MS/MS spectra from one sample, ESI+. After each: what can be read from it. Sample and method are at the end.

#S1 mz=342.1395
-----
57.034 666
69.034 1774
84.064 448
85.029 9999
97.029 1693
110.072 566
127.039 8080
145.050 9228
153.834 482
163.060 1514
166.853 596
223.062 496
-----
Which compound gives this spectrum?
Ion C12H24NO10+, likely [M+NH4]+ of C12H20O10; structure open. Confidence 0.98. RT 12.8 min. Collision energy 30.
Possible structures for C12H20O10 [M+NH4]+ (probability): bis-fructose 2',1:2,1'-dianhydride, OCC1OC2(COC3(CO2)OC(CO)C(O)C3O)C(O)C1O, p=11%; OCC1OC(O)C(O)C(O)C1OC1OC2COC(C2O)C1O, p=10%; OCC1OC2OCC3(OCC(O)C(O)C3O)OC2C(O)C1O, p=10%; OCC1OC2OC3C(OC(CO)C(O)C3O)OC2C(O)C1O, p=10%; OCC1OC2OCC3(OC(CO)C(O)C3O)OC2C(O)C1O, p=9%; none of these, p=50%
Peaks: 163.060 C6H11O5+; 145.050 C6H9O4+; 127.039 C6H7O3+; 97.029 C5H5O2+; 85.029 C4H5O2+; 69.034 C4H5O+; 57.034 C3H5O+

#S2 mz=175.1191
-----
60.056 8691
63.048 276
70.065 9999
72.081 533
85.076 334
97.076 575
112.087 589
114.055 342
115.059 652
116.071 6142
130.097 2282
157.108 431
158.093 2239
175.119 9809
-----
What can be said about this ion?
[M+H]+, C6H14N4O2, N=C(N)NCCCC(N)C(=O)O, Arginine [level 2]. Belongs to Organic acids and derivatives / Carboxylic acids and derivatives. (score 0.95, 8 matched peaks). RT 12.8 min. Collision energy 30.
Peaks: 175.119 C6H15N4O2+ precursor; 158.093 C6H12N3O2+ (NH3 lost); 157.108 C6H13N4O+ (H2O lost); 130.097 C5H12N3O+ (CH3NO lost); 116.071 C5H10NO2+ (piece *CCCC(N)C(=O)O); 112.087 C5H10N3+ (CH5NO2 lost); 72.081 C4H10N+; 70.065 C4H8N+

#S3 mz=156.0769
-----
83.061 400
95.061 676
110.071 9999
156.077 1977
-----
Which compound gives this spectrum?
The ion is C6H10N3O2+. Likely class: Carboxylic acids and derivatives. Confidence 1.00. RT 12.8 min. Collision energy 30.
Peaks: 156.077 C6H10N3O2+ precursor; 110.071 C5H8N3+ (CH2O2 lost); 95.061 C5H7N2+ (CH3NO2 lost)

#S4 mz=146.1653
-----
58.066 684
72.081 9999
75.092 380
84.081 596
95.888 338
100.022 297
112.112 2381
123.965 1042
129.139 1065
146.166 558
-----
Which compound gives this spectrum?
[M+H]+ of spermidine (C7H19N3); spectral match. NCCCCNCCCN. Class: Organonitrogen compounds. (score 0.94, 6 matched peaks). RT 12.8 min. Collision energy 30.
Peaks: 146.166 C7H20N3+ precursor; 129.139 C7H17N2+ (NH3 lost); 75.092 C3H11N2+ (C4H9N lost); 72.081 C4H10N+ (piece *CCCCN); 58.066 C3H8N+ (C4H12N2 lost)

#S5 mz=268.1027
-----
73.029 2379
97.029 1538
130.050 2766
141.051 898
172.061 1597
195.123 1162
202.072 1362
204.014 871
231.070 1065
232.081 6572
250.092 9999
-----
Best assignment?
Ion C9H18NO8+, likely [M+H]+ of C9H17NO8; structure open. Confidence 0.97. RT 12.8 min. Collision energy 30.
Peaks: 250.092 C9H16NO7+ (H2O lost); 232.081 C9H14NO6+ (2 H2O lost); 202.072 C8H12NO5+ (CH6O3 lost); 172.061 C7H10NO4+ (C2H8O4 lost); 130.050 C5H8NO3+; 97.029 C5H5O2+; 73.029 C3H5O2+

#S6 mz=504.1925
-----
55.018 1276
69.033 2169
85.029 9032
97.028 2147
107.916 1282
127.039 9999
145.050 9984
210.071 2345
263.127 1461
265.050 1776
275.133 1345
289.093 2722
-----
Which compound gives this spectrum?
Ion C18H34NO15+, likely [M+NH4]+ of C18H30O15; structure open. Confidence 0.94. RT 12.8 min. Collision energy 30.
Peaks: 265.050 C16H9O4+; 263.127 C15H19O4+; 145.050 C6H9O4+; 127.039 C6H7O3+; 97.028 C5H5O2+; 85.029 C4H5O2+; 69.033 C4H5O+; 55.018 C3H3O+

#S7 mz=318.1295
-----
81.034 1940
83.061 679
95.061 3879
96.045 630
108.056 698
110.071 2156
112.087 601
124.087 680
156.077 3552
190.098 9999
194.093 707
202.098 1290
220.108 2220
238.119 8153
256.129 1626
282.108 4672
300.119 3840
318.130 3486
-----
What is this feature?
Ion C12H20N3O7+, likely [M+H]+ of C12H19N3O7; structure open. Likely class: Carboxylic acids and derivatives. Confidence 0.99. RT 12.9 min. Collision energy 30.
Possible structures for C12H19N3O7 [M+H]+ (probability): <small>D</small>-Fructose-<small>L</small>-histidine, O=C(O)C(Cc1cnc[nH]1)NCC(=O)C(O)C(O)C(O)CO, p=20%; N-(1-Deoxy-1-fructosyl)histidine, O=C(O)C(Cc1c[nH]cn1)NCC1(O)OC(CO)C(O)C1O, p=12%; O=C(O)C(Cc1cnc[nH]1)NCC1(O)OCC(O)C(O)C1O, p=5%; none of these, p=63%
Peaks: 318.130 C12H20N3O7+ precursor; 300.119 C12H18N3O6+ (H2O lost); 282.108 C12H16N3O5+ (2 H2O lost); 256.129 C11H18N3O4+ (CH2O3 lost); 238.119 C11H16N3O3+ (CH4O4 lost); 220.108 C11H14N3O2+ (CH6O5 lost); 202.098 C11H12N3O+; 194.093 C9H12N3O2+; 190.098 C10H12N3O+; 156.077 C6H10N3O2+; 124.087 C6H10N3+; 112.087 C5H10N3+; 110.071 C5H8N3+; 108.056 C5H6N3+; 96.045 C5H6NO+; 95.061 C5H7N2+; 83.061 C4H7N2+; 81.034 C5H5O+

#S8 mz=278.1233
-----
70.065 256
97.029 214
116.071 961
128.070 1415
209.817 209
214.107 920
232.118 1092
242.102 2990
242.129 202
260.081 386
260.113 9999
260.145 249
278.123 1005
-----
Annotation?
Ion C11H20NO7+, likely [M+H]+ of C11H19NO7; structure open. Likely class: Carboxylic acids and derivatives. Confidence 0.99. RT 12.9 min. Collision energy 30.
Possible structures for C11H19NO7 [M+H]+ (probability): N-(1-Deoxy-1-fructosyl)proline, O=C(O)C1CCCN1CC1(O)OC(CO)C(O)C1O, p=18%; O=C(O)C1CCCN1CC1(O)OCC(O)C(O)C1O, p=16%; O=C(OCC1OC(O)C(O)C(O)C1O)C1CCCN1, p=4%; O=CC(O)C(O)C(O)C(O)CN1CCCC1C(=O)O (in silico), p=4%; none of these, p=58%
Peaks: 278.123 C11H20NO7+ precursor; 260.113 C11H18NO6+ (H2O lost); 242.102 C11H16NO5+ (2 H2O lost); 232.118 C10H18NO5+ (CH2O2 lost); 214.107 C10H16NO4+ (CH2O2 + H2O lost); 128.070 C6H10NO2+; 116.071 C5H10NO2+

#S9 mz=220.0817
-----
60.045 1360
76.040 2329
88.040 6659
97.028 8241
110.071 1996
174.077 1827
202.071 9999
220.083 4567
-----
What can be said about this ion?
The ion is C8H14NO6+. Confidence 0.99. RT 12.9 min. Collision energy 30.
Peaks: 220.083 C8H14NO6+ precursor; 202.071 C8H12NO5+ (H2O lost); 174.077 C7H12NO4+ (CH2O2 lost); 97.028 C5H5O2+; 88.040 C3H6NO2+; 76.040 C2H6NO2+; 60.045 C2H6NO+

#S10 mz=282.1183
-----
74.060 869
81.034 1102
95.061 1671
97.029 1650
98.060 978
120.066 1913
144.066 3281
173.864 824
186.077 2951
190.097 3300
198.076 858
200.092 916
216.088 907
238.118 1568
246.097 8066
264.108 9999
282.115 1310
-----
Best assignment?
Ion C10H20NO8+, likely [M+H]+ of C10H19NO8; structure open. Confidence 0.99. RT 12.9 min. Collision energy 30.
Possible structures for C10H19NO8 [M+H]+ (probability): CC(O)C(NCC1(O)OCC(O)C(O)C1O)C(=O)O, p=13%; CC(O)C(NC(C=O)C(O)C(O)C(O)CO)C(=O)O (in silico), p=9%; CC(O)C(N)C(=O)OC(C=O)C(O)C(O)C(O)CO, p=7%; CC(OCC1OC(O)C(O)C(O)C1O)C(N)C(=O)O, p=5%; none of these, p=66%
Peaks: 264.108 C10H18NO7+ (H2O lost); 246.097 C10H16NO6+ (2 H2O lost); 216.088 C9H14NO5+ (CH6O3 lost); 200.092 C9H14NO4+ (CH6O4 lost); 198.076 C9H12NO4+ (CH8O4 lost); 186.077 C8H12NO4+ (C2H8O4 lost); 144.066 C6H10NO3+; 120.066 C4H10NO3+; 98.060 C5H8NO+; 97.029 C5H5O2+; 81.034 C5H5O+; 74.060 C3H8NO+

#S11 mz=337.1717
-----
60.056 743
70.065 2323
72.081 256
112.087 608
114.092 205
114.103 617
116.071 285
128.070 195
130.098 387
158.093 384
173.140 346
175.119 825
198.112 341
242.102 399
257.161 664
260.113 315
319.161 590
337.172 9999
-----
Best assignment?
Ion C12H25N4O7+, likely [M+H]+ of C12H24N4O7; structure open. Confidence 1.00. RT 12.9 min. Collision energy 30.
Possible structures for C12H24N4O7 [M+H]+ (probability): N2-Fructopyranosylarginine, N=C(N)NCCCC(NCC1(O)OCC(O)C(O)C1O)C(=O)O, p=22%; NC(N)=NCCCC(NCC(=O)C(O)C(O)C(O)CO)C(=O)O, p=9%; NC(N)=NCCCC(NC1C(O)OC(CO)C(O)C1O)C(=O)O, p=5%; none of these, p=64%
Peaks: 337.172 C12H25N4O7+ precursor; 319.161 C12H23N4O6+ (H2O lost); 260.113 C11H18NO6+ (CH7N3O lost); 257.161 C11H21N4O3+ (CH4O4 lost); 242.102 C11H16NO5+ (CH9N3O2 lost); 198.112 C10H16NO3+; 175.119 C6H15N4O2+; 173.140 C7H17N4O+; 158.093 C6H12N3O2+; 130.098 C5H12N3O+; 128.070 C6H10NO2+; 116.071 C5H10NO2+; 114.103 C5H12N3+; 114.092 C6H12NO+; 112.087 C5H10N3+; 72.081 C4H10N+; 70.065 C4H8N+

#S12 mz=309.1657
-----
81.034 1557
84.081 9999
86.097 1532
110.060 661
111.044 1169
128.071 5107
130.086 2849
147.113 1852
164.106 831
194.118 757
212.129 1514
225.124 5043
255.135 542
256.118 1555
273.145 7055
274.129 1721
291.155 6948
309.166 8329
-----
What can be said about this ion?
Tentative: fructosyl-lysine (C12H24N2O7, [M+H]+), NC(CCCCNCC(=O)C(O)C(O)C(O)CO)C(=O)O, or a close isomer. Belongs to Organic acids and derivatives / Carboxylic acids and derivatives. RT 12.9 min. Collision energy 30.
Peaks: 309.166 C12H25N2O7+ precursor; 291.155 C12H23N2O6+ (H2O lost); 273.145 C12H21N2O5+ (2 H2O lost); 256.118 C12H18NO5+ (2 H2O + NH3 lost); 255.135 C12H19N2O4+ (3 H2O lost); 225.124 C11H17N2O3+ (CH8O4 lost); 212.129 C11H18NO3+ (CH7NO4 lost); 194.118 C11H16NO2+; 164.106 C10H14NO+; 147.113 C6H15N2O2+; 130.086 C6H12NO2+; 128.071 C6H10NO2+; 111.044 C6H7O2+; 110.060 C6H8NO+; 86.097 C5H12N+; 84.081 C5H10N+; 81.034 C5H5O+

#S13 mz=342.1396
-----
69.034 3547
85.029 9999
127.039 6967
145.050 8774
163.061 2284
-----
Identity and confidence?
Ion C12H24NO10+, likely [M+NH4]+ of C12H20O10; structure open. Confidence 0.97. RT 12.9 min. Collision energy 30.
Possible structures for C12H20O10 [M+NH4]+ (probability): bis-fructose 2',1:2,1'-dianhydride, OCC1OC2(COC3(CO2)OC(CO)C(O)C3O)C(O)C1O, p=11%; OCC1OC(O)C(O)C(O)C1OC1OC2COC(C2O)C1O, p=10%; OCC1OC2OCC3(OCC(O)C(O)C3O)OC2C(O)C1O, p=10%; OCC1OC2OC3C(OC(CO)C(O)C3O)OC2C(O)C1O, p=10%; OCC1OC2OCC3(OC(CO)C(O)C3O)OC2C(O)C1O, p=9%; none of these, p=50%
Peaks: 145.050 C6H9O4+; 127.039 C6H7O3+; 85.029 C4H5O2+; 69.034 C4H5O+

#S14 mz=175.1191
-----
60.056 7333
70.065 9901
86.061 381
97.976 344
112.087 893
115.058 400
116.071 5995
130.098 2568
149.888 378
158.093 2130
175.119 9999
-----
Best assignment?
Putatively Arginine (C6H14N4O2, [M+H]+): NC(CCCNC(=N)N)C(=O)O. (Organic acids and derivatives > Carboxylic acids and derivatives). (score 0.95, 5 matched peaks). RT 12.9 min. Collision energy 30.
Peaks: 175.119 C6H15N4O2+ precursor; 158.093 C6H12N3O2+ (NH3 lost); 130.098 C5H12N3O+ (CH3NO lost); 116.071 C5H10NO2+ (piece *CCCC(N)C(=O)O); 70.065 C4H8N+

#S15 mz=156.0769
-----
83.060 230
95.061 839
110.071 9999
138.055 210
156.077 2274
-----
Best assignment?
The ion is C6H10N3O2+. Likely class: Carboxylic acids and derivatives. Confidence 1.00. RT 12.9 min. Collision energy 30.
Peaks: 156.077 C6H10N3O2+ precursor; 110.071 C5H8N3+ (CH2O2 lost); 95.061 C5H7N2+ (CH3NO2 lost)

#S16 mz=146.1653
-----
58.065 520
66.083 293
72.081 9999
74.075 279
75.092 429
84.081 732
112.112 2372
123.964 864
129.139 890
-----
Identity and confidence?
[M+H]+, C7H19N3, NCCCCNCCCN, spermidine [level 2]. Belongs to Organic nitrogen compounds / Organonitrogen compounds. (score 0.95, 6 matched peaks). RT 12.9 min. Collision energy 30.
Peaks: 129.139 C7H17N2+ (NH3 lost); 75.092 C3H11N2+ (C4H9N lost); 72.081 C4H10N+ (piece *CCCCN); 58.065 C3H8N+ (C4H12N2 lost)

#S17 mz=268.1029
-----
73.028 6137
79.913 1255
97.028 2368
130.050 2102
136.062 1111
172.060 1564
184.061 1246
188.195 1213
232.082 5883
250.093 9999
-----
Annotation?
Ion C9H18NO8+, likely [M+H]+ of C9H17NO8; structure open. Confidence 0.97. RT 12.9 min. Collision energy 30.
Peaks: 250.093 C9H16NO7+ (H2O lost); 232.082 C9H14NO6+ (2 H2O lost); 184.061 C8H10NO4+ (CH8O4 lost); 172.060 C7H10NO4+ (C2H8O4 lost); 130.050 C5H8NO3+; 97.028 C5H5O2+; 73.028 C3H5O2+

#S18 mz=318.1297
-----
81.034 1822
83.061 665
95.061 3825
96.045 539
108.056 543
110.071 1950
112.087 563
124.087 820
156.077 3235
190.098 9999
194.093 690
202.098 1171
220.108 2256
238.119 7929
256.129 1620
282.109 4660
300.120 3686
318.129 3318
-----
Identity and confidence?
Ion C12H20N3O7+, likely [M+H]+ of C12H19N3O7; structure open. Likely class: Carboxylic acids and derivatives. Confidence 0.99. RT 12.9 min. Collision energy 30.
Possible structures for C12H19N3O7 [M+H]+ (probability): <small>D</small>-Fructose-<small>L</small>-histidine, O=C(O)C(Cc1cnc[nH]1)NCC(=O)C(O)C(O)C(O)CO, p=20%; N-(1-Deoxy-1-fructosyl)histidine, O=C(O)C(Cc1c[nH]cn1)NCC1(O)OC(CO)C(O)C1O, p=12%; O=C(O)C(Cc1cnc[nH]1)NCC1(O)OCC(O)C(O)C1O, p=5%; none of these, p=63%
Peaks: 318.129 C12H20N3O7+ precursor; 300.120 C12H18N3O6+ (H2O lost); 282.109 C12H16N3O5+ (2 H2O lost); 256.129 C11H18N3O4+ (CH2O3 lost); 238.119 C11H16N3O3+ (CH4O4 lost); 220.108 C11H14N3O2+ (CH6O5 lost); 202.098 C11H12N3O+; 194.093 C9H12N3O2+; 190.098 C10H12N3O+; 156.077 C6H10N3O2+; 124.087 C6H10N3+; 112.087 C5H10N3+; 110.071 C5H8N3+; 108.056 C5H6N3+; 96.045 C5H6NO+; 95.061 C5H7N2+; 83.061 C4H7N2+; 81.034 C5H5O+

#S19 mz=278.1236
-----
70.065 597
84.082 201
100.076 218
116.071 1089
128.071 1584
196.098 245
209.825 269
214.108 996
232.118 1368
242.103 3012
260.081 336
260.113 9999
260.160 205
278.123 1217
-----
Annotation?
Ion C11H20NO7+, likely [M+H]+ of C11H19NO7; structure open. Likely class: Carboxylic acids and derivatives. Confidence 0.99. RT 12.9 min. Collision energy 30.
Possible structures for C11H19NO7 [M+H]+ (probability): N-(1-Deoxy-1-fructosyl)proline, O=C(O)C1CCCN1CC1(O)OC(CO)C(O)C1O, p=19%; O=C(O)C1CCCN1CC1(O)OCC(O)C(O)C1O, p=16%; O=C(OCC1OC(O)C(O)C(O)C1O)C1CCCN1, p=4%; O=CC(O)C(O)C(O)C(O)CN1CCCC1C(=O)O (in silico), p=4%; none of these, p=57%
Peaks: 278.123 C11H20NO7+ precursor; 260.113 C11H18NO6+ (H2O lost); 242.103 C11H16NO5+ (2 H2O lost); 232.118 C10H18NO5+ (CH2O2 lost); 214.108 C10H16NO4+ (CH2O2 + H2O lost); 128.071 C6H10NO2+; 116.071 C5H10NO2+; 70.065 C4H8N+

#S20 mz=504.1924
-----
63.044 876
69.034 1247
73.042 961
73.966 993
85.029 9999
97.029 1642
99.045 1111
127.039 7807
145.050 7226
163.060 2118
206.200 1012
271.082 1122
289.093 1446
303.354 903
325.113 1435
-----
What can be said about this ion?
Ion C18H34NO15+, likely [M+NH4]+ of C18H30O15; structure open. Likely class: Organooxygen compounds. Confidence 0.97. RT 12.9 min. Collision energy 30.
Peaks: 325.113 C12H21O10+; 271.082 C12H15O7+; 163.060 C6H11O5+; 145.050 C6H9O4+; 127.039 C6H7O3+; 99.045 C5H7O2+; 97.029 C5H5O2+; 85.029 C4H5O2+; 69.034 C4H5O+; 63.044 C2H7O2+

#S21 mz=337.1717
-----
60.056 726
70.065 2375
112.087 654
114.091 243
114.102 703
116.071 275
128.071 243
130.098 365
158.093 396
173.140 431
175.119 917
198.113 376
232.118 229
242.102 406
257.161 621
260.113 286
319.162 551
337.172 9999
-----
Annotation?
Ion C12H25N4O7+, likely [M+H]+ of C12H24N4O7; structure open. Confidence 1.00. RT 12.9 min. Collision energy 30.
Possible structures for C12H24N4O7 [M+H]+ (probability): N2-Fructopyranosylarginine, N=C(N)NCCCC(NCC1(O)OCC(O)C(O)C1O)C(=O)O, p=22%; NC(N)=NCCCC(NCC(=O)C(O)C(O)C(O)CO)C(=O)O, p=9%; NC(N)=NCCCC(NC1C(O)OC(CO)C(O)C1O)C(=O)O, p=5%; none of these, p=64%
Peaks: 337.172 C12H25N4O7+ precursor; 319.162 C12H23N4O6+ (H2O lost); 260.113 C11H18NO6+ (CH7N3O lost); 257.161 C11H21N4O3+ (CH4O4 lost); 242.102 C11H16NO5+ (CH9N3O2 lost); 232.118 C10H18NO5+; 198.113 C10H16NO3+; 175.119 C6H15N4O2+; 173.140 C7H17N4O+; 158.093 C6H12N3O2+; 130.098 C5H12N3O+; 128.071 C6H10NO2+; 116.071 C5H10NO2+; 114.102 C5H12N3+; 114.091 C6H12NO+; 112.087 C5H10N3+; 70.065 C4H8N+

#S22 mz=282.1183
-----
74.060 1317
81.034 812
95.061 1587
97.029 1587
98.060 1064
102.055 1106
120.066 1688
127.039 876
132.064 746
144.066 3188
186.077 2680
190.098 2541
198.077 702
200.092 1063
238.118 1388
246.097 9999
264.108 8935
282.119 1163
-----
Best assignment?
Ion C10H20NO8+, likely [M+H]+ of C10H19NO8; structure open. Confidence 0.99. RT 12.9 min. Collision energy 30.
Possible structures for C10H19NO8 [M+H]+ (probability): CC(O)C(NCC1(O)OCC(O)C(O)C1O)C(=O)O, p=13%; CC(O)C(NC(C=O)C(O)C(O)C(O)CO)C(=O)O (in silico), p=9%; CC(O)C(N)C(=O)OC(C=O)C(O)C(O)C(O)CO, p=7%; CC(OCC1OC(O)C(O)C(O)C1O)C(N)C(=O)O, p=5%; none of these, p=66%
Peaks: 282.119 C10H20NO8+ precursor; 264.108 C10H18NO7+ (H2O lost); 246.097 C10H16NO6+ (2 H2O lost); 200.092 C9H14NO4+ (CH6O4 lost); 186.077 C8H12NO4+ (C2H8O4 lost); 144.066 C6H10NO3+; 127.039 C6H7O3+; 120.066 C4H10NO3+; 102.055 C4H8NO2+; 98.060 C5H8NO+; 97.029 C5H5O2+; 81.034 C5H5O+; 74.060 C3H8NO+

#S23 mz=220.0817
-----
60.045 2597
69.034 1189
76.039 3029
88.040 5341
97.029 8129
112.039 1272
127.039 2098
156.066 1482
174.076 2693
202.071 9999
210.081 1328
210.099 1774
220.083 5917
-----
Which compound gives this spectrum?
The ion is C8H14NO6+. Likely class: Carboxylic acids and derivatives. Confidence 1.00. RT 12.9 min. Collision energy 30.
Peaks: 220.083 C8H14NO6+ precursor; 202.071 C8H12NO5+ (H2O lost); 174.076 C7H12NO4+ (CH2O2 lost); 156.066 C7H10NO3+ (CH2O2 + H2O lost); 127.039 C6H7O3+ (C2H7NO3 lost); 112.039 C5H6NO2+; 97.029 C5H5O2+; 88.040 C3H6NO2+; 76.039 C2H6NO2+; 69.034 C4H5O+; 60.045 C2H6NO+

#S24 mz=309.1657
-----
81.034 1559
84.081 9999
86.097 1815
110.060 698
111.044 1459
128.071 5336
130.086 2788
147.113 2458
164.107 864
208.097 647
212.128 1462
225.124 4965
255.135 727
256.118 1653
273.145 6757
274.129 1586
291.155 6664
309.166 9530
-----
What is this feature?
Level 3: C12H24N2O7 | [M+H]+ | fructosyl-lysine or isomer | NC(CCCCNCC(=O)C(O)C(O)C(O)CO)C(=O)O. (Organic acids and derivatives / Carboxylic acids and derivatives). RT 13.0 min. Collision energy 30.
Peaks: 309.166 C12H25N2O7+ precursor; 291.155 C12H23N2O6+ (H2O lost); 273.145 C12H21N2O5+ (2 H2O lost); 256.118 C12H18NO5+ (2 H2O + NH3 lost); 255.135 C12H19N2O4+ (3 H2O lost); 225.124 C11H17N2O3+ (CH8O4 lost); 212.128 C11H18NO3+ (CH7NO4 lost); 164.107 C10H14NO+; 147.113 C6H15N2O2+; 130.086 C6H12NO2+; 128.071 C6H10NO2+; 111.044 C6H7O2+; 110.060 C6H8NO+; 86.097 C5H12N+; 84.081 C5H10N+; 81.034 C5H5O+

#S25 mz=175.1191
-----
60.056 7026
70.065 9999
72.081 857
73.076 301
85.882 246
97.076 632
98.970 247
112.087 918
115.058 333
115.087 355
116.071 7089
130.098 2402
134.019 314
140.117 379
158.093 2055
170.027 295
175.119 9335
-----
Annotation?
Level 2: Arginine | C6H14N4O2 | [M+H]+ | N=C(N)NCCCC(N)C(=O)O. Belongs to Organic acids and derivatives > Carboxylic acids and derivatives. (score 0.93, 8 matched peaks). RT 13.0 min. Collision energy 30.
Peaks: 175.119 C6H15N4O2+ precursor; 158.093 C6H12N3O2+ (NH3 lost); 130.098 C5H12N3O+ (CH3NO lost); 116.071 C5H10NO2+ (piece *CCCC(N)C(=O)O); 115.087 C5H11N2O+ (CH4N2O lost); 112.087 C5H10N3+ (CH5NO2 lost); 72.081 C4H10N+; 70.065 C4H8N+

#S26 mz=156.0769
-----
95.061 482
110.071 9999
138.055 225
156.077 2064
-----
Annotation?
The ion is C6H10N3O2+. Likely class: Carboxylic acids and derivatives. Confidence 1.00. RT 13.0 min. Collision energy 30.
Peaks: 156.077 C6H10N3O2+ precursor; 110.071 C5H8N3+ (CH2O2 lost); 95.061 C5H7N2+ (CH3NO2 lost)

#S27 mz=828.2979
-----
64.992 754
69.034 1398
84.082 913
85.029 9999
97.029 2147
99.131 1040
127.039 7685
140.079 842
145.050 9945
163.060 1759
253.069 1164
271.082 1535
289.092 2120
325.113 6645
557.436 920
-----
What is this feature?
Ion C30H54NO25+, likely [M+NH4]+ of C30H50O25; structure open. Confidence 0.98. RT 13.0 min. Collision energy 30.
Peaks: 325.113 C12H21O10+; 289.092 C12H17O8+; 271.082 C12H15O7+; 163.060 C6H11O5+; 145.050 C6H9O4+; 127.039 C6H7O3+; 97.029 C5H5O2+; 85.029 C4H5O2+; 69.034 C4H5O+

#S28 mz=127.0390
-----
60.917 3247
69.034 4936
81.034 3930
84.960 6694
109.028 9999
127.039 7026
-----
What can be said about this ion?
The ion is C6H7O3+. Possibly formed in the source. Confidence 0.99. RT 13.0 min. Collision energy 30.
Peaks: 127.039 C6H7O3+ precursor; 109.028 C6H5O2+ (H2O lost); 81.034 C5H5O+ (CH2O2 lost); 69.034 C4H5O+ (C2H2O2 lost)

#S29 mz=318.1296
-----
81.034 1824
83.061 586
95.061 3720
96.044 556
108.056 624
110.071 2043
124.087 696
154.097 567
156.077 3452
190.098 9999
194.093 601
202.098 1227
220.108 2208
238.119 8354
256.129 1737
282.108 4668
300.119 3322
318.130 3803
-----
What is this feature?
Ion C12H20N3O7+, likely [M+H]+ of C12H19N3O7; structure open. Likely class: Carboxylic acids and derivatives. Confidence 0.99. RT 13.0 min. Collision energy 30.
Possible structures for C12H19N3O7 [M+H]+ (probability): <small>D</small>-Fructose-<small>L</small>-histidine, O=C(O)C(Cc1cnc[nH]1)NCC(=O)C(O)C(O)C(O)CO, p=20%; N-(1-Deoxy-1-fructosyl)histidine, O=C(O)C(Cc1c[nH]cn1)NCC1(O)OC(CO)C(O)C1O, p=12%; O=C(O)C(Cc1cnc[nH]1)NCC1(O)OCC(O)C(O)C1O, p=5%; none of these, p=63%
Peaks: 318.130 C12H20N3O7+ precursor; 300.119 C12H18N3O6+ (H2O lost); 282.108 C12H16N3O5+ (2 H2O lost); 256.129 C11H18N3O4+ (CH2O3 lost); 238.119 C11H16N3O3+ (CH4O4 lost); 220.108 C11H14N3O2+ (CH6O5 lost); 202.098 C11H12N3O+; 194.093 C9H12N3O2+; 190.098 C10H12N3O+; 156.077 C6H10N3O2+; 154.097 C7H12N3O+; 124.087 C6H10N3+; 110.071 C5H8N3+; 108.056 C5H6N3+; 96.044 C5H6NO+; 95.061 C5H7N2+; 83.061 C4H7N2+; 81.034 C5H5O+

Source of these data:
Instrument: Thermo Q Exactive HF hybrid Orbitrap
Run type: pooled QC
This injection: chromatography: HILIC; XBridge BEH Amide (100 x 2.1mm,2.5um); material: Feces
Project: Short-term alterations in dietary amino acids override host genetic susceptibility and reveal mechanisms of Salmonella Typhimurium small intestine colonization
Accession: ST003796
